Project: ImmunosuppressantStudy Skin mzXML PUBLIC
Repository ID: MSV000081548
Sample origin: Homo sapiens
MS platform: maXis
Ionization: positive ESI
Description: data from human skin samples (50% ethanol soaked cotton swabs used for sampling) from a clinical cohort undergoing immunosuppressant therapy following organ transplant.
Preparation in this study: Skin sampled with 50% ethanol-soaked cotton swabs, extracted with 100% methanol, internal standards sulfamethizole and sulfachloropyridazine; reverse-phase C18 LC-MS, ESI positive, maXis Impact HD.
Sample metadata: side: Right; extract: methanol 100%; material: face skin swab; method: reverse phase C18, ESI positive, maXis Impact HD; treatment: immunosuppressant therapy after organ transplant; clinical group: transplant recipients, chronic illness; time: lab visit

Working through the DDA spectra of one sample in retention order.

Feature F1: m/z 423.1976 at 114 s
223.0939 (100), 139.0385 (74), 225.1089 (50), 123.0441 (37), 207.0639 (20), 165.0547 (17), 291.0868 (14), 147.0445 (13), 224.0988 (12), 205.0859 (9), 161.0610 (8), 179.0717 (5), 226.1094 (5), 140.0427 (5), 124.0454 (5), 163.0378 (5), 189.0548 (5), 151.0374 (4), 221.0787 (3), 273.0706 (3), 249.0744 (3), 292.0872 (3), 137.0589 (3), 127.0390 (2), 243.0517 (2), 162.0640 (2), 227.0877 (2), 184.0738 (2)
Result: The ion is C20H32NaO8+. Estimated probability 0.95.
Assigned peaks: 123.0441 C7H7O2+ | 139.0385 C7H7O3+ | 147.0445 C9H7O2+ | 165.0547 C9H9O3+ | 189.0548 C11H9O3+ | 205.0859 C12H13O3+ | 207.0639 C9H12NaO4+ | 223.0939 C10H16NaO4+ | 225.1089 C10H18NaO4+ (C10H14O4 lost)

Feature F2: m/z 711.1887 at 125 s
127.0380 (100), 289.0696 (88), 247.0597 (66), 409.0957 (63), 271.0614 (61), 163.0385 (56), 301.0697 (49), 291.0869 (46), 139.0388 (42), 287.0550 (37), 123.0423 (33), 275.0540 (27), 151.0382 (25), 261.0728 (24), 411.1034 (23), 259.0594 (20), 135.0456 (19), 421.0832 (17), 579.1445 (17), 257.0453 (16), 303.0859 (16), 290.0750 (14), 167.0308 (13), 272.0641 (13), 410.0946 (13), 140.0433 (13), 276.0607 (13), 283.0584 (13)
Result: C35H35O16+; most likely C35H34O16 as [M+H]+. No structure assigned. Class: Flavonoids. Estimated probability 0.94.
Candidates for C35H34O16 [M+H]+, with the chance of each: Oc1cc(O)c2c(c1)OC(c1ccc(O)c(O)c1)C(OC1OCC(O)C(O)C1O)C2c1c(O)cc(O)c2c1OC(c1ccc(O)c(O)c1)C(O)C2 (in silico) (16%) | Oc1cc(O)c2c(c1)OC(c1ccc(O)c(O)c1)C(O)C2c1c(OC2OCC(O)C(O)C2O)cc(O)c2c1OC(c1ccc(O)c(O)c1)C(O)C2 (6%) | other (78%)
Assigned peaks: 127.0380 C6H7O3+ | 139.0388 C7H7O3+ | 151.0382 C8H7O3+ | 163.0385 C9H7O3+ | 247.0597 C13H11O5+ | 257.0453 C14H9O5+ | 259.0594 C14H11O5+ | 271.0614 C15H11O5+ | 275.0540 C14H11O6+ | 283.0584 C16H11O5+ | 287.0550 C15H11O6+ | 289.0696 C15H13O6+ | 291.0869 C15H15O6+ | 301.0697 C16H13O6+ | 303.0859 C16H15O6+ | 409.0957 C15H21O13+ | 421.0832 C12H21O16+

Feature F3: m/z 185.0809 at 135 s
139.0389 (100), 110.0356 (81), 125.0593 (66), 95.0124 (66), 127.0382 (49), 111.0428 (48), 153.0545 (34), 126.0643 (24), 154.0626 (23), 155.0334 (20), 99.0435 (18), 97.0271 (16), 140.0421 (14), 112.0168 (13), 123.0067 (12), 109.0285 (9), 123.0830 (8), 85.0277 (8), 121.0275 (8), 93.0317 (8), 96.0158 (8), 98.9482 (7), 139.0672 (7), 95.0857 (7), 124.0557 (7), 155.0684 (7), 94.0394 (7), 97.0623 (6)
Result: The ion is C9H13O4+. Class: Phenols. Estimated probability 1.00.
Assigned peaks: 85.0277 C4H5O2+ (C5H8O2 lost) | 95.0124 C5H3O2+ (C4H10O2 lost) | 95.0857 C7H11+ (C2H2O4 lost) | 99.0435 C5H7O2+ (C4H6O2 lost) | 109.0285 C6H5O2+ (C3H8O2 lost) | 110.0356 C6H6O2+• | 121.0275 C7H5O2+ (C2H8O2 lost) | 125.0593 C7H9O2+ (C2H4O2 lost) | 127.0382 C6H7O3+ (C3H6O lost) | 139.0389 C7H7O3+ (C2H6O lost) | 153.0545 C8H9O3+ (CH4O lost) | 154.0626 C8H10O3+• | 155.0334 C7H7O4+ (C2H6 lost)

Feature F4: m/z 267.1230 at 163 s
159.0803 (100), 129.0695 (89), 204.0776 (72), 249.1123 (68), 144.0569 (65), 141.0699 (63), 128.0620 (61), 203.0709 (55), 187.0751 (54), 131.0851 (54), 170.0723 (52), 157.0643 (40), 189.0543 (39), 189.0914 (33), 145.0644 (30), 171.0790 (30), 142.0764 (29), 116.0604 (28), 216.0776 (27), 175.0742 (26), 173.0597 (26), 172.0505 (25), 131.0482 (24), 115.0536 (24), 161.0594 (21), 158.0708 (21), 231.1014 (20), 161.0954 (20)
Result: C14H19O5+; most likely C14H18O5 as [M+H]+. No structure assigned. Estimated probability 0.97.
Assigned peaks: 115.0536 C9H7+ (C5H12O5 lost) | 128.0620 C10H8+• | 129.0695 C10H9+ (C4H10O5 lost) | 131.0482 C9H7O+ (C5H12O4 lost) | 131.0851 C10H11+ (C4H8O5 lost) | 141.0699 C11H9+ (C3H10O5 lost) | 144.0569 C10H8O+• | 145.0644 C10H9O+ (C4H10O4 lost) | 157.0643 C11H9O+ (C3H10O4 lost) | 159.0803 C11H11O+ (C3H8O4 lost) | 161.0594 C10H9O2+ (C4H10O3 lost) | 161.0954 C11H13O+ (C3H6O4 lost) | 170.0723 C12H10O+• | 173.0597 C11H9O2+ (C3H10O3 lost) | 187.0751 C12H11O2+ (C2H8O3 lost) | 189.0543 C11H9O3+ (C3H10O2 lost) | 189.0914 C12H13O2+ (C2H6O3 lost) | 203.0709 C12H11O3+ (C2H8O2 lost) | 204.0776 C12H12O3+• | 216.0776 C13H12O3+• | 231.1014 C14H15O3+ (2 H2O lost) | 249.1123 C14H17O4+ (H2O lost)

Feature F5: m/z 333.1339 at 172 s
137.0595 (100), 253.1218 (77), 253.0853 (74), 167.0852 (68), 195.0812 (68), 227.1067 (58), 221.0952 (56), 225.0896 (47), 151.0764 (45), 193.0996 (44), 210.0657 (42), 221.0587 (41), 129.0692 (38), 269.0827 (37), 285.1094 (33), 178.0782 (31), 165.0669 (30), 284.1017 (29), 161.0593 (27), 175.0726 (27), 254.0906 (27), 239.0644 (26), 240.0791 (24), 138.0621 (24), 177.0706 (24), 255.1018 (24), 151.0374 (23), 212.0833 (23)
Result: C18H21O6+; most likely C18H20O6 as [M+H]+. No structure assigned. Estimated probability 0.93.
Candidates for C18H20O6 [M+H]+, with the chance of each: COc1cc(C2OCc3cc(O)c(OC)cc3C2CO)ccc1O (30%) | COc1cc(C2COCOC2c2ccc(O)c(OC)c2)ccc1O (29%) | COc1cc(C2Oc3cc(OC)c(OC)cc3C2CO)ccc1O (7%) | other (34%)
Assigned peaks: 129.0692 C10H9+ | 137.0595 C8H9O2+ (C10H12O4 lost) | 151.0764 C9H11O2+ (C9H10O4 lost) | 161.0593 C10H9O2+ (C8H12O4 lost) | 167.0852 C13H11+ (C5H10O6 lost) | 177.0706 C14H9+ (C4H12O6 lost) | 178.0782 C14H10+• | 195.0812 C14H11O+ (C4H10O5 lost) | 212.0833 C14H12O2+• | 221.0587 C15H9O2+ (C3H12O4 lost) | 221.0952 C16H13O+ (C2H8O5 lost) | 225.0896 C15H13O2+ (C3H8O4 lost) | 227.1067 C15H15O2+ (C3H6O4 lost) | 240.0791 C15H12O3+• | 253.0853 C16H13O3+ (C2H8O3 lost) | 253.1218 C17H17O2+ (CH4O4 lost) | 255.1018 C16H15O3+ (C2H6O3 lost) | 269.0827 C16H13O4+ (C2H8O2 lost)

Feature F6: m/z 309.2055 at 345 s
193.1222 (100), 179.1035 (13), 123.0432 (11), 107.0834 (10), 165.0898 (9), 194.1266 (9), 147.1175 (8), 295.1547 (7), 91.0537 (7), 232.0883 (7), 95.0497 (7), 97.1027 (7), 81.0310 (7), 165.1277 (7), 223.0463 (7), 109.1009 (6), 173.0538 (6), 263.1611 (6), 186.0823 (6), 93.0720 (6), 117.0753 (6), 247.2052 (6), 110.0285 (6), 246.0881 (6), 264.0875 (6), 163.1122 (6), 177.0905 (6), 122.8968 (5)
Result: The ion is C18H29O4+. Estimated probability 0.91.
Candidates for C18H28O4 [M+H]+, with the chance of each: CCC(C)(C)C(=O)OC12CC3(C)CC(CC(C)(C3)C1)OC2=O (6%) | CCC(C)(C)C(=O)OC12CC3CC(C)(CC(C)(C1)OC3=O)C2 (5%) | CCC(C)(C)C(=O)OC12CC3(C)CC(CC(C)(C3)C1)C(=O)O2 (3%) | other (86%)
Assigned peaks: 91.0537 C7H7+ | 95.0497 C6H7O+ | 109.1009 C8H13+ | 123.0432 C7H7O2+ (C11H22O2 lost) | 147.1175 C11H15+ (C7H14O4 lost) | 163.1122 C11H15O+ (C7H14O3 lost) | 165.1277 C11H17O+ (C7H12O3 lost) | 177.0905 C11H13O2+ (C7H16O2 lost) | 193.1222 C12H17O2+ (C6H12O2 lost) | 247.2052 C17H27O+ (CH2O3 lost)
